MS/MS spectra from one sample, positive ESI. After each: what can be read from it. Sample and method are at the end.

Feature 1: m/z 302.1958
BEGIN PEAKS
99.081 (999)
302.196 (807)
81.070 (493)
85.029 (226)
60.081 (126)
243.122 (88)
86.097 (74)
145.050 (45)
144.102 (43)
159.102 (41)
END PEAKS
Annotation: Ion C15H28NO5+, likely [M+H]+ of C15H27NO5; structure open. tR 2.5 min.
Peak formulas, by exact mass: 60.081 = C3H10N+; 81.070 = C6H9+; 85.029 = C4H5O2+; 86.097 = C5H12N+; 99.081 = C6H11O+; 144.102 = C7H14NO2+; 145.050 = C6H9O4+; 159.102 = C8H15O3+; 243.122 = C12H19O5+; 302.196 = precursor
Candidates for C15H27NO5 [M+H]+, with the chance of each: CC1CCCC(CC(=O)OC(CC(=O)[O-])C[N+](C)(C)C)O1 (in silico) 12%; CCC1CCC(CC(=O)OC(CC(=O)[O-])C[N+](C)(C)C)O1 (in silico) 3%; none of these 85%

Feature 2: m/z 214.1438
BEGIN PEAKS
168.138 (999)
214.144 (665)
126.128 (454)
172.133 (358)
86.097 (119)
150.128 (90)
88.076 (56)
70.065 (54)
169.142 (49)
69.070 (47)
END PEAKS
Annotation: Ion C11H20NO3+, likely [M+H]+ of C11H19NO3; structure open. Likely class: Carboxylic acids and derivatives. tR 3.9 min.
Peak formulas, by exact mass: 69.070 = C5H9+; 70.065 = C4H8N+; 86.097 = C5H12N+; 88.076 = C4H10NO+; 126.128 = C8H16N+; 150.128 = C10H16N+; 168.138 = C10H18NO+; 172.133 = C9H18NO2+; 214.144 = precursor
Candidates for C11H19NO3 [M+H]+, with the chance of each: 4-methyl-2-[[(Z)-4-oxopent-2-en-2-yl]amino]pentanoic acid, CC(=O)C=C(C)NC(CC(C)C)C(=O)O 30%; CCC(C)C(NC(C)=CC(C)=O)C(=O)O (in silico) 3%; none of these 67%

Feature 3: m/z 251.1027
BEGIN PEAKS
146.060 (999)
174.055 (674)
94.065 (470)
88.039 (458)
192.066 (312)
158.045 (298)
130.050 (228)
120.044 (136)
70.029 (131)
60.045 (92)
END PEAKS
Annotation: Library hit: CC(=O)NC(CC(=O)c1ccccc1N)C(=O)O; C12H14N2O4; [M+H]+. tR 2.4 min.
Peak formulas, by exact mass: 60.045 = C2H6NO+; 70.029 = C3H4NO+; 88.039 = C3H6NO2+; 94.065 = C6H8N+ from *c1ccccc1N; 120.044 = C7H6NO+ from *C(=O)c1ccccc1N; 130.050 = C5H8NO3+ from *CC(NC(C)=O)C(=O)O; 146.060 = C9H8NO+; 158.045 = C6H8NO4+ from *C(=O)CC(NC(C)=O)C(=O)O; 174.055 = C10H8NO2+; 192.066 = C10H10NO3+ from *C(CC(=O)c1ccccc1N)C(=O)O

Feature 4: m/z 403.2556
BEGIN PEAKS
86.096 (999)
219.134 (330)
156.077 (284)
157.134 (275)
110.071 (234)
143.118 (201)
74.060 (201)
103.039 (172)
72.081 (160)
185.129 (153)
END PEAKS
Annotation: Ion C18H35N4O6+, likely [M+H]+ of C18H34N4O6; structure open. tR 2.5 min.
Peak formulas, by exact mass: 72.081 = C4H10N+; 74.060 = C3H8NO+; 86.096 = C5H12N+; 103.039 = C4H7O3+; 110.071 = C5H8N3+; 143.118 = C7H15N2O+; 156.077 = C6H10N3O2+; 157.134 = C8H17N2O+; 185.129 = C9H17N2O2+; 219.134 = C9H19N2O4+

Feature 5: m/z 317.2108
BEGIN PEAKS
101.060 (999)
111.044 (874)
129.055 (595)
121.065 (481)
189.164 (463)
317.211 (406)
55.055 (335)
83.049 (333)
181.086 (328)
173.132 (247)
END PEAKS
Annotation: Composition C20H29O3+; not identified further. tR 3.9 min.
Peak formulas, by exact mass: 55.055 = C4H7+; 83.049 = C5H7O+; 101.060 = C5H9O2+; 111.044 = C6H7O2+; 121.065 = C8H9O+; 129.055 = C6H9O3+; 173.132 = C13H17+; 181.086 = C10H13O3+; 189.164 = C14H21+; 317.211 = precursor

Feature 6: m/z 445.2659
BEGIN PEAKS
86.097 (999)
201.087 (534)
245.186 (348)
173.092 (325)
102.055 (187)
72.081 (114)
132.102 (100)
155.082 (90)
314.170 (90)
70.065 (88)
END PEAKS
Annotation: Ion C20H37N4O7+, likely [M+H]+ of C20H36N4O7; structure open. tR 2.8 min.
Peak formulas, by exact mass: 70.065 = C4H8N+; 72.081 = C4H10N+; 86.097 = C5H12N+; 102.055 = C4H8NO2+; 132.102 = C6H14NO2+; 155.082 = C7H11N2O2+; 173.092 = C7H13N2O3+; 201.087 = C8H13N2O4+; 245.186 = C12H25N2O3+

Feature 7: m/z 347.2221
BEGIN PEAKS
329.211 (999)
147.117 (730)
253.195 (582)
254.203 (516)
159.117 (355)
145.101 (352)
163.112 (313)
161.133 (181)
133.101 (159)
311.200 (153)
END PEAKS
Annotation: Composition C21H31O4+; not identified further. tR 3.5 min.
Peak formulas, by exact mass: 133.101 = C10H13+; 145.101 = C11H13+; 147.117 = C11H15+; 159.117 = C12H15+; 161.133 = C12H17+; 163.112 = C11H15O+; 253.195 = C19H25+; 254.203 = C19H26+•; 311.200 = C21H27O2+; 329.211 = C21H29O3+

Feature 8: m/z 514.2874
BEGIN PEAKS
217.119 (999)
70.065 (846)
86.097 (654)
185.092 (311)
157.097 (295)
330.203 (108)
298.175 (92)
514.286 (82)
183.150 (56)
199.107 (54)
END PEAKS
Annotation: Ion C23H40N5O8+, likely [M+H]+ of C23H39N5O8; structure open. Likely class: Polypeptides. tR 2.3 min.
Peak formulas, by exact mass: 70.065 = C4H8N+; 86.097 = C5H12N+; 157.097 = C7H13N2O2+; 183.150 = C10H19N2O+; 185.092 = C8H13N2O3+; 199.107 = C9H15N2O3+; 217.119 = C9H17N2O4+; 298.175 = C14H24N3O4+; 330.203 = C15H28N3O5+; 514.286 = precursor

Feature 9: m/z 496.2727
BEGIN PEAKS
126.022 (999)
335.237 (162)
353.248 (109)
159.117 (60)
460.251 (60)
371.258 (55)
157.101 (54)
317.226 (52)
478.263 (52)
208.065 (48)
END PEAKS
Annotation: Ion C26H42NO6S+, likely [M+H]+ of C26H41NO6S; structure open. tR 3.9 min.
Peak formulas, by exact mass: 126.022 = C2H8NO3S+; 157.101 = C12H13+; 159.117 = C12H15+; 208.065 = C7H14NO4S+; 317.226 = C24H29+; 335.237 = C24H31O+; 353.248 = C24H33O2+; 371.258 = C24H35O3+; 460.251 = C26H38NO4S+; 478.263 = C26H40NO5S+

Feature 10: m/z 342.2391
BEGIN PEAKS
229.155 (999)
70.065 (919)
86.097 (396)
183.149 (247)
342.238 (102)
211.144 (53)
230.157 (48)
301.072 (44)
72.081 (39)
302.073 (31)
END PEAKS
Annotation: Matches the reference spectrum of diprotin A. Formula C17H31N3O4, ion [M+H]+, structure C(=O)(O)C(NC(=O)C1CCCN1C(=O)C(N)C(C)CC)C(C)CC. Regioisomers cannot be ruled out by MS2. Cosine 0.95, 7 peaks. tR 2.7 min.
Peak formulas, by exact mass: 70.065 = C4H8N+; 72.081 = C4H10N+; 86.097 = C5H12N+; 183.149 = C10H19N2O+; 211.144 = C11H19N2O2+; 229.155 = C11H21N2O3+; 342.238 = precursor

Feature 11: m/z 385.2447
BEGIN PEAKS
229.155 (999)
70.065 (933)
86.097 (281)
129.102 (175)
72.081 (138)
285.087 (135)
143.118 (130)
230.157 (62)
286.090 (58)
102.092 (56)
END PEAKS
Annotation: Ion C18H33N4O5+, likely [M+H]+ of C18H32N4O5; structure open. Likely class: Polypeptides. tR 2.6 min.
Peak formulas, by exact mass: 70.065 = C4H8N+; 72.081 = C4H10N+; 86.097 = C5H12N+; 102.092 = C5H12NO+; 129.102 = C6H13N2O+; 143.118 = C7H15N2O+; 229.155 = C11H21N2O3+
Candidates for C18H32N4O5 [M+H]+, with the chance of each: CC(C)CC(NC(=O)C1CCCN1C(=O)CNC(=O)C(N)C(C)C)C(=O)O (in silico) 4%; CCC(C)C(NC(=O)C1CCCN1C(=O)CNC(=O)C(N)C(C)C)C(=O)O (in silico) 4%; CCC(C)C(NC(=O)C1CCCN1C(=O)C(NC(=O)CN)C(C)C)C(=O)O (in silico) 3%; none of these 89%

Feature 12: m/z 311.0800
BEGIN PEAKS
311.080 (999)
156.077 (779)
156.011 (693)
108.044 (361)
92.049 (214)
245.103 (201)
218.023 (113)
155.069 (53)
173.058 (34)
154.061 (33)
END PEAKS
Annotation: Neutral formula C12H14N4O4S ([M+H]+); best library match Sulfadimethoxine, SMILES COc1cc(NS(=O)(=O)c2ccc(N)cc2)nc(OC)n1. Ambiguous: Sulfadoxine (COc1ncnc(NS(=O)(=O)c2ccc(N)cc2)c1OC) fits too. tR 3.6 min.
Peak formulas, by exact mass: 92.049 = C6H6N+; 108.044 = C6H6NO+; 154.061 = C6H8N3O2+; 156.011 = C6H6NO2S+; 156.077 = C6H10N3O2+; 218.023 = C6H8N3O4S+; 245.103 = C12H13N4O2+; 311.080 = precursor

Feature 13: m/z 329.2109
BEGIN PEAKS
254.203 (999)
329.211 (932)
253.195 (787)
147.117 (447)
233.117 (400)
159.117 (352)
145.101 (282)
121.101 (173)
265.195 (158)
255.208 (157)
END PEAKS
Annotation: Composition C21H29O3+; not identified further. tR 3.5 min.
Peak formulas, by exact mass: 121.101 = C9H13+; 145.101 = C11H13+; 147.117 = C11H15+; 159.117 = C12H15+; 233.117 = C14H17O3+; 253.195 = C19H25+; 254.203 = C19H26+•; 265.195 = C20H25+; 329.211 = precursor

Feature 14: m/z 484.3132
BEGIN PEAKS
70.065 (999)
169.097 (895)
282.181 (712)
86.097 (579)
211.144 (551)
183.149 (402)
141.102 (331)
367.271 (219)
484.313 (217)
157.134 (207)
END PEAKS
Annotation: Ion C23H42N5O6+, likely [M+H]+ of C23H41N5O6; structure open. Likely class: Polypeptides. tR 2.8 min.
Peak formulas, by exact mass: 70.065 = C4H8N+; 86.097 = C5H12N+; 141.102 = C7H13N2O+; 157.134 = C8H17N2O+; 169.097 = C8H13N2O2+; 183.149 = C10H19N2O+; 211.144 = C11H19N2O2+; 282.181 = C14H24N3O3+; 367.271 = C19H35N4O3+; 484.313 = precursor
Candidates for C23H41N5O6 [M+H]+, with the chance of each: CCC(C)C(N)C(=O)N1CCCC1C(=O)NC(C)C(=O)NC(C(=O)NC(C)C(=O)O)C(C)CC (in silico) 9%; CCC(C)C(NC(=O)C(C)NC(=O)C1CCCN1C(=O)C(N)CC(C)C)C(=O)NC(C)C(=O)O (in silico) 3%; none of these 88%

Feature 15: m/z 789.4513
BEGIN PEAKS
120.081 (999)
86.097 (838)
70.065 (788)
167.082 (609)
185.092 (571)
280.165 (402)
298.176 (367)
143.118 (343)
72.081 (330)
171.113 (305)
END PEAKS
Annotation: Ion C38H61N8O10+, likely [M+H]+ of C38H60N8O10; structure open. Likely class: Polypeptides. tR 3.5 min.
Peak formulas, by exact mass: 70.065 = C4H8N+; 72.081 = C4H10N+; 86.097 = C5H12N+; 120.081 = C8H10N+; 143.118 = C7H15N2O+; 167.082 = C8H11N2O2+; 171.113 = C8H15N2O2+; 185.092 = C8H13N2O3+; 280.165 = C12H20N6O2+•; 298.176 = C14H24N3O4+

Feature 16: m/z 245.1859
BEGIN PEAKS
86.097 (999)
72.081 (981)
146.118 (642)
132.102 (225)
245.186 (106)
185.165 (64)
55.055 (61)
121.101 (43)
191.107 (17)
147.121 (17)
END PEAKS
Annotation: Ion C12H25N2O3+, likely [M+H]+ of C12H24N2O3; structure open. Likely class: Carboxylic acids and derivatives. tR 2.7 min.
Peak formulas, by exact mass: 55.055 = C4H7+; 72.081 = C4H10N+; 86.097 = C5H12N+; 121.101 = C9H13+; 132.102 = C6H14NO2+; 146.118 = C7H16NO2+; 185.165 = C10H21N2O+; 245.186 = precursor

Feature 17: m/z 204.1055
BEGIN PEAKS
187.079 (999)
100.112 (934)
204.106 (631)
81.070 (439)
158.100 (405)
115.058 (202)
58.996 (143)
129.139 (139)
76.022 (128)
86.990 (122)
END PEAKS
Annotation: Ion C9H18NO2S+, likely [M+H]+ of C9H17NO2S; structure open. Likely class: Carboxylic acids and derivatives. tR 2.8 min.
Peak formulas, by exact mass: 58.996 = C2H3S+; 76.022 = C2H6NS+; 81.070 = C6H9+; 86.990 = C3H3OS+; 100.112 = C6H14N+; 115.058 = C6H11S+; 158.100 = C8H16NS+; 187.079 = C9H15O2S+; 204.106 = precursor
Candidates for C9H17NO2S [M+H]+, with the chance of each: 2-pentyl-1,3-thiazolidine-4-carboxylic acid, CCCCCC1NC(C(=O)O)CS1 27%; 2-pentan-2-yl-1,3-thiazolidine-4-carboxylic acid, CCCC(C)C1NC(C(=O)O)CS1 12%; CC(C)CCC1NC(C(=O)O)CS1 (in silico) 4%; CCC(C)CC1NC(C(=O)O)CS1 (in silico) 3%; none of these 54%

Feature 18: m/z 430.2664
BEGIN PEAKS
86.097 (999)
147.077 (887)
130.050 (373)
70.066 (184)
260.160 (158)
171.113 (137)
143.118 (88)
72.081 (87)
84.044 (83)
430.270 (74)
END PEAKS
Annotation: Ion C19H36N5O6+, likely [M+H]+ of C19H35N5O6; structure open. tR 2.3 min.
Peak formulas, by exact mass: 70.066 = C4H8N+; 72.081 = C4H10N+; 84.044 = C4H6NO+; 86.097 = C5H12N+; 130.050 = C5H8NO3+; 143.118 = C7H15N2O+; 147.077 = C5H11N2O3+; 171.113 = C8H15N2O2+; 260.160 = C11H22N3O4+; 430.270 = precursor

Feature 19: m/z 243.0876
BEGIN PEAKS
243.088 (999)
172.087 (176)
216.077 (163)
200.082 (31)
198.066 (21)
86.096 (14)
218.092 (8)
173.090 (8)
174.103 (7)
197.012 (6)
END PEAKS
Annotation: Neutral formula C12H10N4O2 ([M+H]+); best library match lumichrome, SMILES Cc1cc2nc3nc(O)nc(O)c3nc2cc1C. Belongs to Organoheterocyclic compounds / Pteridines and derivatives. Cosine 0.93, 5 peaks. tR 3.2 min.
Peak formulas, by exact mass: 172.087 = C10H10N3+; 198.066 = C11H8N3O+; 200.082 = C11H10N3O+; 216.077 = C11H10N3O2+; 243.088 = precursor

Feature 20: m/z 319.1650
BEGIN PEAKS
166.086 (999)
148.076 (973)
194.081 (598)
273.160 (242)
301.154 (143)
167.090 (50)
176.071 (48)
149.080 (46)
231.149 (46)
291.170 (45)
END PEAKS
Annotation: Ion C17H23N2O4+, likely [M+H]+ of C17H22N2O4; structure open. tR 3.5 min.
Peak formulas, by exact mass: 148.076 = C9H10NO+; 166.086 = C9H12NO2+; 176.071 = C10H10NO2+; 194.081 = C10H12NO3+; 231.149 = C14H19N2O+; 273.160 = C16H21N2O2+; 291.170 = C16H23N2O3+; 301.154 = C17H21N2O3+

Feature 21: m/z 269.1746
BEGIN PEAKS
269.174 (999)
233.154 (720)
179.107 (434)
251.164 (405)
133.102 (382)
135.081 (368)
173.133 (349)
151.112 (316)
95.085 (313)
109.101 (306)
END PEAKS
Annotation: Formula only (level 4): ion C15H25O4+; adduct uncertain. tR 2.3 min.
Peak formulas, by exact mass: 95.085 = C7H11+; 109.101 = C8H13+; 133.102 = C10H13+; 135.081 = C9H11O+; 151.112 = C10H15O+; 173.133 = C13H17+; 179.107 = C11H15O2+; 233.154 = C15H21O2+; 251.164 = C15H23O3+; 269.174 = precursor

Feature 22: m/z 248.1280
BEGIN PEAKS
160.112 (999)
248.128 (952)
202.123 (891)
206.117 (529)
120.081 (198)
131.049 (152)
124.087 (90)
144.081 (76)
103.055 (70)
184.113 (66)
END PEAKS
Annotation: Ion C14H18NO3+, likely [M+H]+ of C14H17NO3; structure open. Likely class: Carboxylic acids and derivatives. tR 4.0 min.
Peak formulas, by exact mass: 103.055 = C8H7+; 120.081 = C8H10N+; 131.049 = C9H7O+; 144.081 = C10H10N+; 160.112 = C11H14N+; 184.113 = C13H14N+; 202.123 = C13H16NO+; 206.117 = C12H16NO2+; 248.128 = precursor
Candidates for C14H17NO3 [M+H]+, with the chance of each: 2-(4-oxopent-2-en-2-ylamino)-3-phenylpropanoic acid, CC(=O)C=C(C)NC(Cc1ccccc1)C(=O)O 44%; none of these 56%

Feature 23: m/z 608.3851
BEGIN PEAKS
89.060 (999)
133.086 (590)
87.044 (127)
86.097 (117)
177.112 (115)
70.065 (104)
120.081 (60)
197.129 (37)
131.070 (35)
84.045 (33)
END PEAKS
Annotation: Composition C26H58NO14+; not identified further. tR 3.0 min.
Peak formulas, by exact mass: 87.044 = C4H7O2+; 89.060 = C4H9O2+; 133.086 = C6H13O3+; 177.112 = C8H17O4+

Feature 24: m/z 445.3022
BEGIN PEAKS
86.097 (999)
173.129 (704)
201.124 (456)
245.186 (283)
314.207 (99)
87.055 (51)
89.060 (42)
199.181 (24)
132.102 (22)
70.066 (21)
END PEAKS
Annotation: Ion C21H41N4O6+, likely [M+H]+ of C21H40N4O6; structure open. tR 3.4 min.
Peak formulas, by exact mass: 86.097 = C5H12N+; 87.055 = C3H7N2O+; 173.129 = C8H17N2O2+; 201.124 = C9H17N2O3+; 245.186 = C12H25N2O3+; 314.207 = C15H28N3O4+

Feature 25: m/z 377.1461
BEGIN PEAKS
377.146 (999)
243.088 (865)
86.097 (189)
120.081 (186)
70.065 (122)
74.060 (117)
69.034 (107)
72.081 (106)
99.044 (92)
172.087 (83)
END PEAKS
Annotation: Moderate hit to Riboflavin, Cc1cc2nc3c(=O)[nH]c(=O)nc-3n(CC(O)C(O)C(O)CO)c2cc1C; C17H20N4O6 as [M+H]+. The formula is firmer than the structure. tR 2.5 min.
Peak formulas, by exact mass: 69.034 = C4H5O+; 99.044 = C5H7O2+; 172.087 = C10H10N3+; 243.088 = C12H11N4O2+; 377.146 = precursor

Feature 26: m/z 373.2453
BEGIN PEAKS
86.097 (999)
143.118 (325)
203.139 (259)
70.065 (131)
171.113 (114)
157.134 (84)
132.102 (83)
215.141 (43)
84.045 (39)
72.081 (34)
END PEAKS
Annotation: Ion C17H33N4O5+, likely [M+H]+ of C17H32N4O5; structure open. tR 2.5 min.
Peak formulas, by exact mass: 70.065 = C4H8N+; 86.097 = C5H12N+; 132.102 = C6H14NO2+; 143.118 = C7H15N2O+; 157.134 = C8H17N2O+; 171.113 = C8H15N2O2+; 203.139 = C9H19N2O3+
Candidates for C17H32N4O5 [M+H]+, with the chance of each: CCC(C)C(NC(=O)CN)C(=O)NC(CC(C)C)C(=O)NC(C)C(=O)O 7%; CCC(C)C(NC(=O)C(C)NC(=O)C(NC(=O)CN)C(C)CC)C(=O)O (in silico) 5%; none of these 88%

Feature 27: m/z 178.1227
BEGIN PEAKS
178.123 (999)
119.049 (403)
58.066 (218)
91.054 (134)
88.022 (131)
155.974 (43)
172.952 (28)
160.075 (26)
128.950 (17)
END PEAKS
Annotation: Composition C11H16NO+; not identified further. tR 4.0 min.
Peak formulas, by exact mass: 58.066 = C3H8N+; 91.054 = C7H7+; 119.049 = C8H7O+; 178.123 = precursor
Candidates for C11H16NO [M]+, with the chance of each: (3-formylphenyl)methyl-trimethylazanium, C[N+](C)(C)Cc1cccc(C=O)c1 34%; (2-formylphenyl)methyl-trimethylazanium, C[N+](C)(C)Cc1ccccc1C=O 27%; trimethyl(phenacyl)azanium, C[N+](C)(C)CC(=O)c1ccccc1 16%; (4-formylphenyl)methyl-trimethylazanium, C[N+](C)(C)Cc1ccc(C=O)cc1 4%; none of these 19%

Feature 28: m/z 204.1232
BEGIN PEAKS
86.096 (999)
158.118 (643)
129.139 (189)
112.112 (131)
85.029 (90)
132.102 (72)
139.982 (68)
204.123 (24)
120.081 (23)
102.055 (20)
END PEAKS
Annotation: Composition C9H18NO4+; not identified further. tR 2.6 min.
Peak formulas, by exact mass: 85.029 = C4H5O2+; 86.096 = C5H12N+; 112.112 = C7H14N+; 132.102 = C6H14NO2+; 158.118 = C8H16NO2+; 204.123 = precursor

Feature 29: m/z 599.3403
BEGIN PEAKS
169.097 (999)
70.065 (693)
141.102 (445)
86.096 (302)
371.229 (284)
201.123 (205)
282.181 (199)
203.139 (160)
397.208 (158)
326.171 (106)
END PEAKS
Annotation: Ion C27H47N6O9+, likely [M+H]+ of C27H46N6O9; structure open. Likely class: Polypeptides. tR 3.0 min.
Peak formulas, by exact mass: 70.065 = C4H8N+; 86.096 = C5H12N+; 141.102 = C7H13N2O+; 169.097 = C8H13N2O2+; 201.123 = C9H17N2O3+; 203.139 = C9H19N2O3+; 282.181 = C14H24N3O3+; 326.171 = C15H24N3O5+; 397.208 = C18H29N4O6+

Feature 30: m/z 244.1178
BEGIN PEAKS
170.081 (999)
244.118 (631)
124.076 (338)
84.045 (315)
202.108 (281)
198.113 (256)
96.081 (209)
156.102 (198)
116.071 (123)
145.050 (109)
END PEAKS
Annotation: Composition C11H18NO5+; not identified further. Likely class: Carboxylic acids and derivatives. tR 2.9 min.
Peak formulas, by exact mass: 84.045 = C4H6NO+; 96.081 = C6H10N+; 116.071 = C5H10NO2+; 124.076 = C7H10NO+; 145.050 = C6H9O4+; 156.102 = C8H14NO2+; 170.081 = C8H12NO3+; 198.113 = C10H16NO3+; 202.108 = C9H16NO4+; 244.118 = precursor

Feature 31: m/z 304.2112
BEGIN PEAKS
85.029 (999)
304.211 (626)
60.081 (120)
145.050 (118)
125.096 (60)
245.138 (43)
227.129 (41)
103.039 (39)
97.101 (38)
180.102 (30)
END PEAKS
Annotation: Fragments are those of a acylcarnitine. Mass fits CAR 8:0;O, C15H29NO5, as [M+H]+. tR 2.9 min.
Peak formulas, by exact mass: 60.081 = C3H10N+; 85.029 = C4H5O2+; 125.096 = C8H13O+; 145.050 = C6H9O4+; 227.129 = C12H19O4+; 304.211 = precursor

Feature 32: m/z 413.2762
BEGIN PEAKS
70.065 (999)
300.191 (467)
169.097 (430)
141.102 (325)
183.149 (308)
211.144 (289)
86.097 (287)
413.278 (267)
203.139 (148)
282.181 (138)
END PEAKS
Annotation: Level 3: related to the [M+H]+ ion of diprotin A, CCC(C)C(N)C(=O)N1CCCC1C(=O)NC(C(=O)O)C(C)CC, with +C3H5NO (+71.0371 Da). That gives C20H36N4O5 ([M+H]+). Treat the relationship as a lead only. tR 2.9 min.
Peak formulas, by exact mass: 70.065 = C4H8N+; 86.097 = C5H12N+; 141.102 = C7H13N2O+; 169.097 = C8H13N2O2+; 183.149 = C10H19N2O+; 203.139 = C9H19N2O3+; 211.144 = C11H19N2O2+; 282.181 = C14H24N3O3+; 300.191 = C14H26N3O4+; 413.278 = precursor

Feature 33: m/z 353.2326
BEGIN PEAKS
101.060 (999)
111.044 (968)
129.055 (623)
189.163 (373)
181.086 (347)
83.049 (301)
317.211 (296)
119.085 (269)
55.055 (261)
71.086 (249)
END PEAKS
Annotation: Composition C20H33O5+; not identified further. tR 3.8 min.
Peak formulas, by exact mass: 55.055 = C4H7+; 71.086 = C5H11+; 83.049 = C5H7O+; 101.060 = C5H9O2+; 111.044 = C6H7O2+; 119.085 = C9H11+; 129.055 = C6H9O3+; 181.086 = C10H13O3+; 189.163 = C14H21+; 317.211 = C20H29O3+

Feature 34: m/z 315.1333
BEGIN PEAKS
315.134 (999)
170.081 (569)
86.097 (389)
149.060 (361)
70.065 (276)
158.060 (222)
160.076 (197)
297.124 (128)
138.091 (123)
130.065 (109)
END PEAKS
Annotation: Tentative composition C17H19N2O4+. tR 2.8 min.
Peak formulas, by exact mass: 70.065 = C4H8N+; 86.097 = C5H12N+; 130.065 = C9H8N+; 138.091 = C8H12NO+; 149.060 = C9H9O2+; 158.060 = C10H8NO+; 160.076 = C10H10NO+; 170.081 = C8H12NO3+; 297.124 = C17H17N2O3+; 315.134 = precursor

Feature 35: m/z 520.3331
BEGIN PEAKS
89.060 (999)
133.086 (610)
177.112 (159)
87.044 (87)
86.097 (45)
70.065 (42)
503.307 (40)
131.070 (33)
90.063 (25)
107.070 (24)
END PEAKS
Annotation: Neutral formula C22H46O12 ([M+NH4]+); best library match undecaethylene glycol, SMILES OCCOCCOCCOCCOCCOCCOCCOCCOCCOCCOCCO. tR 2.9 min.
Peak formulas, by exact mass: 87.044 = C4H7O2+; 89.060 = C4H9O2+ from *CCOCCO; 131.070 = C6H11O3+; 133.086 = C6H13O3+ from *CCOCCOCCO; 177.112 = C8H17O4+ from *CCOCCOCCOCCO; 503.307 = C22H47O12+

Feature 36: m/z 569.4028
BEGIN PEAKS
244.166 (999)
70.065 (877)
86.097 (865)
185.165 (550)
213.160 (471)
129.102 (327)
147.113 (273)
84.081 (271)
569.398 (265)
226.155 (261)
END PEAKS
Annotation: Ion C28H53N6O6+, likely [M+H]+ of C28H52N6O6; structure open. Likely class: Polypeptides. tR 2.5 min.
Peak formulas, by exact mass: 70.065 = C4H8N+; 84.081 = C5H10N+; 86.097 = C5H12N+; 129.102 = C6H13N2O+; 147.113 = C6H15N2O2+; 185.165 = C10H21N2O+; 213.160 = C11H21N2O2+; 226.155 = C11H20N3O2+; 244.166 = C11H22N3O3+; 569.398 = precursor

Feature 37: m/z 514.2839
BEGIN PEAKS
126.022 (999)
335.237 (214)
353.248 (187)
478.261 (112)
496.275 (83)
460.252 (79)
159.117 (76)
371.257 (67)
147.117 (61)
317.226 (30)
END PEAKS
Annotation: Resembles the [M+H-H2O]+ spectrum of taurohyocholic acid (CC(CCC(=O)NCCS(=O)(=O)O)C1CCC2C3C(O)C(O)C4CC(O)CCC4(C)C3CCC12C, m/z 498.2884); the precursor differs by +O. That gives C26H44NO7S+. Likely change: an extra oxygen (hydroxylated or oxidized form). Treat the relationship as a lead only. tR 3.9 min.
Peak formulas, by exact mass: 126.022 = C2H8NO3S+; 147.117 = C11H15+; 159.117 = C12H15+; 335.237 = C24H31O+; 353.248 = C24H33O2+; 371.257 = C24H35O3+; 478.261 = C26H40NO5S+

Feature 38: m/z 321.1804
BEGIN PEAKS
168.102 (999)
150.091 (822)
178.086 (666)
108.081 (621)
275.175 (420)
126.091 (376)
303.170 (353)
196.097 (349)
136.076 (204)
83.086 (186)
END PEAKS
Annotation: Ion C17H25N2O4+, likely [M+H]+ of C17H24N2O4; structure open. tR 3.6 min.
Peak formulas, by exact mass: 83.086 = C6H11+; 108.081 = C7H10N+; 126.091 = C7H12NO+; 136.076 = C8H10NO+; 150.091 = C9H12NO+; 168.102 = C9H14NO2+; 178.086 = C10H12NO2+; 196.097 = C10H14NO3+; 275.175 = C16H23N2O2+; 303.170 = C17H23N2O3+
